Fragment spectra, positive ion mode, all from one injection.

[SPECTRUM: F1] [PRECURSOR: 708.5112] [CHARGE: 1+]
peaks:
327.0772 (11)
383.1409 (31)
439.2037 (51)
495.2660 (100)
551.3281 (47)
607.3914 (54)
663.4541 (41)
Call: Not annotated. Observed at 7.6 min.

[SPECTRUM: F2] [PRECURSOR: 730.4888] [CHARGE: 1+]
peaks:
83.0492 (19) <C5H7O+>
107.0491 (20) <C7H7O+>
149.0597 (13) <C9H9O2+>
163.1117 (33) <C11H15O+>
217.1072 (5) <C10H17O5+>
219.1744 (22) <C15H23O+>
323.1487 (100) <C17H23O6+>
379.2115 (66) <C21H31O6+>
415.1750 (23) <C23H27O7+>
471.1944 (32)
489.2119 (22) <C26H33O9+>
527.2553 (18)
545.2745 (6) <C30H41O9+ (C12H27N lost)>
583.3260 (17)
Call: Likely formula C42H64O9 ([M+NH4]+, ion C42H68NO9+). Likely class: Benzene and substituted derivatives. Observed at 6.9 min.
Chance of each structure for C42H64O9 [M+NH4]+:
  CCC(=O)OCC(CO)(COC(=O)CCc1cc(C(C)(C)C)c(O)c(C(C)(C)C)c1)COC(=O)CCc1cc(C(C)(C)C)c(O)c(C(C)(C)C)c1 (in silico): 12%
  CC(C)(C)c1cc(CCC(=O)OCC(CO)(COCC2CO2)COC(=O)CCc2cc(C(C)(C)C)c(O)c(C(C)(C)C)c2)cc(C(C)(C)C)c1O (in silico): 8%
  none of these: 80%

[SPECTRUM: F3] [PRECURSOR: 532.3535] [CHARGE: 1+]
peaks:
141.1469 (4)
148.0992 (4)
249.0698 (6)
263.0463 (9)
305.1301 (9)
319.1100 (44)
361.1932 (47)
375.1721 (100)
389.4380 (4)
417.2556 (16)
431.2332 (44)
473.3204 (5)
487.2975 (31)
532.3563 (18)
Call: Not annotated. Observed at 7.3 min.

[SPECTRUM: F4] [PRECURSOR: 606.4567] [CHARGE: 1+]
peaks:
81.0700 (10) <C6H9+>
83.0856 (2)
89.0597 (11)
95.0855 (12) <C7H11+>
109.1011 (6) <C8H13+>
123.1169 (3)
133.0858 (8)
307.2626 (100) <C20H35O2+>
Call: Likely formula C32H60O9 ([M+NH4]+, ion C32H64NO9+). Observed at 6.4 min.
Chance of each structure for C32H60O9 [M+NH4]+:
  CCCCCC=CCC=CCCCCCCCC(=O)OCCOCCOCCOCCOCCOCCOCCO (in silico): 18%
  none of these: 82%

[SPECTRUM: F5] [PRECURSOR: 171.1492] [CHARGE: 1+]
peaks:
83.0856 (11) <C6H11+ (C3H8N2O lost)>
89.0710 (68) <C3H9N2O+ (C6H10 lost)>
100.1121 (17) <C6H14N+ (C3H5NO lost)>
147.9693 (3)
171.1493 (100) <C9H19N2O+ precursor>
Call: Likely formula C9H18N2O ([M+H]+, ion C9H19N2O+). Observed at 7.0 min.
Chance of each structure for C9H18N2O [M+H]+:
  1-Cyclohexyl-3-ethylurea, CCNC(=O)NC1CCCCC1: 24%
  2-amino-N-cyclohexylpropanamide, CC(N)C(=O)NC1CCCCC1: 7%
  none of these: 69%

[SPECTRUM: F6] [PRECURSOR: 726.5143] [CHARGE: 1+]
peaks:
81.0700 (23) <C6H9+>
95.0856 (30) <C7H11+>
107.0855 (39) <C8H11+>
109.1012 (27) <C8H13+>
121.1011 (23) <C9H13+>
125.0597 (32) <C7H9O2+>
125.0961 (27) <C8H13O+>
143.0703 (100) <C7H11O3+>
177.1638 (19) <C13H21+>
183.1016 (88) <C10H15O3+>
241.1434 (22) <C13H21O4+>
319.2265 (22) <C20H31O3+>
337.2371 (40) <C20H33O4+>
355.2480 (70) <C20H35O5+>
Call: Ion formula C40H72NO10+; adduct and structure open. Observed at 6.8 min.

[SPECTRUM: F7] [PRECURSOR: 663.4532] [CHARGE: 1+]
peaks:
327.0776 (17)
383.1407 (29) <C22H24O4P+>
439.2031 (51) <C26H32O4P+>
495.2657 (100) <C30H40O4P+ (C12H24 lost)>
551.3281 (55) <C34H48O4P+ (C8H16 lost)>
607.3909 (32) <C38H56O4P+ (C4H8 lost)>
663.4542 (6) <C42H64O4P+ precursor>
Call: [M+H]+, C42H63O4P, CC(C)(C)c1ccc(OP(=O)(Oc2ccc(C(C)(C)C)cc2C(C)(C)C)Oc2ccc(C(C)(C)C)cc2C(C)(C)C)c(C(C)(C)C)c1, Tris(2,4-di-tert-butylphenyl)phosphate [level 2]. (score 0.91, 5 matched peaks). Observed at 8.6 min.

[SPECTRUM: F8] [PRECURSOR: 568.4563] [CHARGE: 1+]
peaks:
81.0700 (11) <C6H9+>
84.0808 (6) <C5H10N+>
95.0855 (2)
102.0913 (27) <C5H12NO+>
123.1167 (29) <C9H15+>
311.2938 (51) <C20H39O2+>
328.3207 (2)
368.3523 (100) <C23H46NO2+>
394.3675 (4) <C25H48NO2+ (C8H14O4 lost)>
568.4571 (57) <C33H62NO6+ precursor>
Call: Ion formula C33H62NO6+; adduct and structure open. Likely class: Fatty Acyls. Observed at 6.4 min.

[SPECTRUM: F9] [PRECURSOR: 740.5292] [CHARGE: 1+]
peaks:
81.0700 (26) <C6H9+>
95.0854 (31) <C7H11+>
107.0856 (42) <C8H11+>
109.1012 (32) <C8H13+>
121.1011 (30) <C9H13+>
125.0597 (28) <C7H9O2+>
125.0959 (21) <C8H13O+>
143.0705 (100) <C7H11O3+>
183.1017 (69) <C10H15O3+>
337.2365 (37) <C20H33O4+>
341.2325 (18) <C19H33O5+>
355.2482 (41) <C20H35O5+>
369.2634 (16) <C21H37O5+>
695.4758 (27) <C39H67O10+ (C2H7N lost)>
Call: Likely formula C41H70O10 ([M+NH4]+, ion C41H74NO10+). Observed at 7.3 min.

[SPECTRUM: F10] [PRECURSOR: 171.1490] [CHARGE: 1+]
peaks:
83.0857 (11) <C6H11+ (C3H8N2O lost)>
89.0710 (72) <C3H9N2O+ (C6H10 lost)>
100.1118 (8) <C6H14N+ (C3H5NO lost)>
126.0549 (3)
129.9586 (2)
147.9694 (6)
171.1492 (100) <C9H19N2O+ precursor>
Call: Likely formula C9H18N2O ([M+H]+, ion C9H19N2O+). Observed at 6.6 min.
Chance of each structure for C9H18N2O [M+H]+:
  1-Cyclohexyl-3-ethylurea, CCNC(=O)NC1CCCCC1: 23%
  2-amino-N-cyclohexylpropanamide, CC(N)C(=O)NC1CCCCC1: 7%
  none of these: 70%

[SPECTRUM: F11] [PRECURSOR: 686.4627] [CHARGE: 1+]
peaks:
83.0493 (7) <C5H7O+>
107.0491 (16) <C7H7O+>
149.0599 (11) <C9H9O2+>
163.1118 (8) <C11H15O+>
173.0812 (4)
205.1227 (4)
219.1747 (16) <C15H23O+>
279.1226 (100) <C15H19O5+>
335.1854 (15) <C19H27O5+>
415.1759 (3)
445.1859 (66) <C24H29O8+>
501.2460 (5) <C28H37O8+ (C12H27N lost)>
Call: Likely formula C40H60O8 ([M+NH4]+, ion C40H64NO8+). Likely class: Benzene and substituted derivatives. Observed at 7.0 min.
Chance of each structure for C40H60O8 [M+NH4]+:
  CC(C)(C)c1cc(CCC(=O)OCC2(COC(=O)CCc3cc(C(C)(C)C)c(O)c(C(C)(C)C)c3)COCOC2)cc(C(C)(C)C)c1O (in silico): 19%
  CC(COC=O)(COC(=O)CCc1cc(C(C)(C)C)c(O)c(C(C)(C)C)c1)COC(=O)CCc1cc(C(C)(C)C)c(O)c(C(C)(C)C)c1: 5%
  none of these: 76%

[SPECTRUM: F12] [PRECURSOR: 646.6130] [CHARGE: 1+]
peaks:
81.0701 (2)
82.0654 (5) <C5H8N+>
95.0854 (3)
252.2691 (9) <C17H34N+>
262.2529 (23) <C18H32N+>
264.2685 (100) <C18H34N+>
280.2627 (3)
282.2794 (10) <C18H36NO+>
610.5906 (4)
628.6018 (7) <C42H78NO2+ (H2O lost)>
Call: Head-group and chain ions give ceramide: Cer 18:1;O2/24:2, C42H79NO3, [M+H]+. Double-bond positions are not determined. Observed at 7.9 min.

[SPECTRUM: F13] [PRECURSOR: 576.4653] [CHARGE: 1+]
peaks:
77.0057 (4) <C2H5OS+>
83.0857 (5) <C6H11+>
85.1013 (13) <C6H13+>
97.1012 (10) <C7H13+>
105.0005 (100) <C3H5O2S+>
111.1171 (9) <C8H15+>
123.0110 (9) <C3H7O3S+>
236.2376 (7) <C16H30N+>
264.2685 (23) <C18H34N+>
273.1878 (6) <C15H29O2S+>
291.1983 (5) <C15H31O3S+>
345.2096 (12)
447.3482 (3)
531.4069 (12) <C30H59O5S+ (C2H7N lost)>
Call: Ion formula C32H66NO5S+; adduct and structure open. Likely class: Carboxylic acids and derivatives. Observed at 7.8 min.

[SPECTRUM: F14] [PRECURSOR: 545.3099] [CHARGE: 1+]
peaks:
83.0493 (16) <C5H7O+>
101.0598 (8) <C5H9O2+>
107.0491 (35) <C7H7O+>
149.0599 (20) <C9H9O2+>
159.0806 (5) <C11H11O+>
161.0810 (8) <C7H13O4+>
163.1118 (66) <C11H15O+>
205.1228 (4)
267.1225 (100) <C14H19O5+>
323.1852 (75) <C18H27O5+>
415.1751 (31) <C23H27O7+ (C8H18O lost)>
471.2382 (17) <C27H35O7+ (C4H10O lost)>
527.3003 (15) <C31H43O7+ (H2O lost)>
Call: Ion formula C31H45O8+; adduct and structure open. Likely class: Benzene and substituted derivatives. Observed at 6.4 min.

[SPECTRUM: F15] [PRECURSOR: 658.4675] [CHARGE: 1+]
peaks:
85.0648 (4) <C5H9O+>
107.0491 (17) <C7H7O+>
145.0859 (3)
149.0598 (9) <C9H9O2+>
163.1118 (18) <C11H15O+>
219.1748 (15) <C15H23O+>
251.1277 (100) <C14H19O4+>
307.1900 (80) <C18H27O4+>
363.2534 (7) <C22H35O4+>
399.1802 (26)
417.1910 (31) <C23H29O7+>
455.2429 (14)
473.2535 (15) <C27H37O7+ (C12H27N lost)>
511.3050 (13)
Call: Likely formula C39H60O7 ([M+NH4]+, ion C39H64NO7+). Observed at 6.9 min.
Chance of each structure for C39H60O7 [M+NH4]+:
  CC(CO)(COC(=O)CCc1cc(C(C)(C)C)c(O)c(C(C)(C)C)c1)COC(=O)CCc1cc(C(C)(C)C)c(O)c(C(C)(C)C)c1 (in silico): 16%
  none of these: 84%

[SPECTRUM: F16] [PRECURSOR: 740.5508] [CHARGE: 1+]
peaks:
81.0700 (2)
83.0857 (3)
89.0598 (15) <C4H9O2+>
95.0856 (3)
97.1013 (3)
133.0859 (11) <C6H13O3+>
177.1124 (2)
309.2785 (100) <C20H37O2+>
Call: Likely formula C38H74O12 ([M+NH4]+, ion C38H78NO12+). Likely class: Fatty Acyls. Observed at 6.7 min.
Chance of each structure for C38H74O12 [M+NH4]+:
  CCCCCCCCC=CCCCCCCCC(=O)OCCOCCOCCOCCOCCOCCOCCOCCOCCOCCO (in silico): 22%
  none of these: 78%

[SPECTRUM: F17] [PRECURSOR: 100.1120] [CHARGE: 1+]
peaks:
80.0498 (1)
82.0652 (9)
83.0493 (1)
83.0604 (4)
83.0857 (32) <C6H11+ (NH3 lost)>
85.0886 (1)
91.8589 (1)
93.0691 (1)
100.1121 (100) <C6H14N+ precursor>
Call: Ion formula C6H14N+; adduct and structure open. Observed at 7.2 min.

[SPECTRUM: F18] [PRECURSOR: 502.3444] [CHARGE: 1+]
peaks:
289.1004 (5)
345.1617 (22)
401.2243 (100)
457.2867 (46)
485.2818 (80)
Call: Unknown. Observed at 7.0 min.

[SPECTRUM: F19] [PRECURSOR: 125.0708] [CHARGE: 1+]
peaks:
83.0606 (4) <C4H7N2+ (C2H2O lost)>
84.0445 (27) <C4H6NO+ (C2H3N lost)>
97.0760 (2) <C5H9N2+ (CO lost)>
107.0602 (2) <C6H7N2+ (H2O lost)>
125.0710 (100) <C6H9N2O+ precursor>
Call: Ion formula C6H9N2O+; adduct and structure open. Observed at 7.3 min.

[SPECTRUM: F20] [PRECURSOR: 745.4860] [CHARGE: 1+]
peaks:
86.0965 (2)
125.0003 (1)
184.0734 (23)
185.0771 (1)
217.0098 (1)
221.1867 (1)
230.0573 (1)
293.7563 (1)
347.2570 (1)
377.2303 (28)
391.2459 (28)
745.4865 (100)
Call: Unknown. Observed at 7.0 min.

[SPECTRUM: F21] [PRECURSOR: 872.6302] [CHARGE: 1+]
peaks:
81.0701 (2)
83.0857 (2)
87.0442 (3)
89.0598 (22) <C4H9O2+>
95.0855 (3)
97.1012 (2)
133.0859 (14) <C6H13O3+>
177.1121 (4)
309.2785 (100) <C20H37O2+>
353.3054 (2)
Call: Likely formula C44H86O15 ([M+NH4]+, ion C44H90NO15+). Observed at 6.6 min.
Chance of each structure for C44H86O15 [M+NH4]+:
  CCCCCCCCC=CCCCCCCCC(=O)OCCOCCOCCOCCOCCOCCOCCOCCOCCOCCOCCOCCOCCO (in silico): 20%
  none of these: 80%

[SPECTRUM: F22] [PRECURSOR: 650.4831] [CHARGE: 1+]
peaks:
81.0700 (11) <C6H9+>
83.0857 (3)
89.0598 (15)
95.0854 (14) <C7H11+>
97.1016 (2)
109.1012 (6) <C8H13+>
123.1167 (3)
133.0858 (9)
177.1127 (2)
307.2626 (100) <C20H35O2+>
Call: Likely formula C34H64O10 ([M+NH4]+, ion C34H68NO10+). Likely class: Fatty Acyls. Observed at 6.4 min.
Chance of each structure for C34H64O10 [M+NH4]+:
  CCCCCC=CCC=CCCCCCCCC(=O)OCCOCCOCCOCCOCCOCCOCCOCCO (in silico): 19%
  none of these: 81%

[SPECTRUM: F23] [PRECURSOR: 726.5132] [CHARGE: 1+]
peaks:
86.0965 (27)
95.0855 (32) <C7H11+>
107.0856 (40) <C8H11+>
121.1012 (31) <C9H13+>
125.0598 (30) <C7H9O2+>
125.0960 (28) <C8H13O+>
143.0703 (100) <C7H11O3+>
183.1017 (97) <C10H15O3+>
319.2267 (32) <C20H31O3+>
337.2372 (54) <C20H33O4+>
355.2482 (66) <C20H35O5+>
543.4941 (60)
667.4867 (54)
709.4882 (43) <C40H69O10+ (NH3 lost)>
Call: Ion formula C40H72NO10+; adduct and structure open. Observed at 7.2 min.

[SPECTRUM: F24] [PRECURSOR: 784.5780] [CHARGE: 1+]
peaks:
81.0700 (3)
83.0856 (3)
89.0597 (19) <C4H9O2+>
95.0855 (3)
97.1012 (2)
133.0859 (12) <C6H13O3+>
177.1121 (3)
184.0733 (2)
309.2784 (100) <C20H37O2+>
353.3050 (2)
Call: Likely formula C40H78O13 ([M+NH4]+, ion C40H82NO13+). Observed at 6.6 min.
Chance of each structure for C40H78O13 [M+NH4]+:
  CCCCCCCCC=CCCCCCCCC(=O)OCCOCCOCCOCCOCCOCCOCCOCCOCCOCCOCCO (in silico): 20%
  none of these: 80%

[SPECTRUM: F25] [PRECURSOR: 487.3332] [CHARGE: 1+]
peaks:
263.0830 (28) <C14H16O3P+>
319.1457 (42) <C18H24O3P+ (C12H24 lost)>
375.2086 (100) <C22H32O3P+ (C8H16 lost)>
431.2711 (40) <C26H40O3P+ (C4H8 lost)>
487.3338 (9) <C30H48O3P+ precursor>
Call: Likely formula C30H47O3P ([M+H]+, ion C30H48O3P+). Likely class: Benzene and substituted derivatives. Observed at 7.5 min.
Chance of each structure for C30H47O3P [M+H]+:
  CCP(=O)(Oc1ccc(C(C)(C)C)cc1C(C)(C)C)Oc1ccc(C(C)(C)C)cc1C(C)(C)C (in silico): 8%
  bis(2,4-ditert-butyl-6-methylphenyl) hydrogen phosphite, Cc1cc(C(C)(C)C)cc(C(C)(C)C)c1OP(O)Oc1c(C)cc(C(C)(C)C)cc1C(C)(C)C: 6%
  bis(2,4-ditert-butylphenyl) ethyl phosphite, CCOP(Oc1ccc(C(C)(C)C)cc1C(C)(C)C)Oc1ccc(C(C)(C)C)cc1C(C)(C)C: 4%
  bis(2,6-ditert-butyl-4-methylphenyl) hydrogen phosphite, Cc1cc(C(C)(C)C)c(OP(O)Oc2c(C(C)(C)C)cc(C)cc2C(C)(C)C)c(C(C)(C)C)c1: 4%
  none of these: 78%

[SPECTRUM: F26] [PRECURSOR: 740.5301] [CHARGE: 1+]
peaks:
81.0701 (33) <C6H9+>
95.0856 (54) <C7H11+>
107.0856 (24) <C8H11+>
109.1013 (32) <C8H13+>
121.1013 (63) <C9H13+>
125.0598 (34) <C7H9O2+>
139.1118 (39) <C9H15O+>
143.0703 (100) <C7H11O3+>
183.1017 (93) <C10H15O3+>
337.2365 (27) <C20H33O4+>
351.2535 (30) <C21H35O4+>
355.2480 (57) <C20H35O5+>
369.2636 (43) <C21H37O5+>
723.5049 (35) <C41H71O10+ (NH3 lost)>
Call: Ion formula C41H74NO10+; adduct and structure open. Observed at 7.6 min.

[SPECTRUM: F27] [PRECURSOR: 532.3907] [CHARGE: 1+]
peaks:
263.0831 (14) <C14H16O3P+>
319.1456 (38) <C18H24O3P+>
375.2087 (100) <C22H32O3P+ (C10H23N lost)>
431.2715 (47) <C26H40O3P+ (C6H15N lost)>
487.3340 (41) <C30H48O3P+ (C2H7N lost)>
Call: Ion formula C32H55NO3P+; adduct and structure open. Likely class: Benzene and substituted derivatives. Observed at 7.5 min.

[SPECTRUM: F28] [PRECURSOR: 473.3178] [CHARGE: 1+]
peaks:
249.0674 (29) <C13H14O3P+>
305.1297 (48) <C17H22O3P+ (C12H24 lost)>
361.1929 (100) <C21H30O3P+ (C8H16 lost)>
417.2553 (38) <C25H38O3P+ (C4H8 lost)>
473.3181 (9) <C29H46O3P+ precursor>
Call: Likely formula C29H45O3P ([M+H]+, ion C29H46O3P+). Likely class: Benzene and substituted derivatives. Observed at 7.3 min.
Chance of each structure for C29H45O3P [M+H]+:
  CC(C)(C)c1ccc(OP(C)(=O)Oc2ccc(C(C)(C)C)cc2C(C)(C)C)c(C(C)(C)C)c1: 25%
  bis(2,4-ditert-butylphenyl) methyl phosphite, COP(Oc1ccc(C(C)(C)C)cc1C(C)(C)C)Oc1ccc(C(C)(C)C)cc1C(C)(C)C: 14%
  Cc1cc(C(C)(C)C)c(OP(O)Oc2ccc(C(C)(C)C)cc2C(C)(C)C)c(C(C)(C)C)c1: 11%
  none of these: 50%

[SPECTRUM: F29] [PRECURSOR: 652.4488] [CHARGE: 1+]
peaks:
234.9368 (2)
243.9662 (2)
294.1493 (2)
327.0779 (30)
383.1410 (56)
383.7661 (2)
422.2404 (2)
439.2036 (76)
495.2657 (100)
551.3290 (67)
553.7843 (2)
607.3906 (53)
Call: Not annotated. Observed at 8.1 min.

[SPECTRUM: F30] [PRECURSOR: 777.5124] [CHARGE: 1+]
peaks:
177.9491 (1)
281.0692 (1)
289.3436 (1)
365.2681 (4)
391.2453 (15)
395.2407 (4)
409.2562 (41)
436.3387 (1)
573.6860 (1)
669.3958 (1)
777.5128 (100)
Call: Unknown. Observed at 6.9 min.

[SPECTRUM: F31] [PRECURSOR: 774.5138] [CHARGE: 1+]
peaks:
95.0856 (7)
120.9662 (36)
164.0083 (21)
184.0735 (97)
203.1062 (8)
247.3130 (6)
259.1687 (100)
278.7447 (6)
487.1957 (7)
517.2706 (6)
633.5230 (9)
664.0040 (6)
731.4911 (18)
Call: Not annotated. Observed at 6.4 min.

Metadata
Species: Homo sapiens
MS platform: Q Exactive
Sample: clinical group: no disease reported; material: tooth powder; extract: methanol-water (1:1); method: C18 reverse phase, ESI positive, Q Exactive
Dataset: phase2 1000 teeth
MassIVE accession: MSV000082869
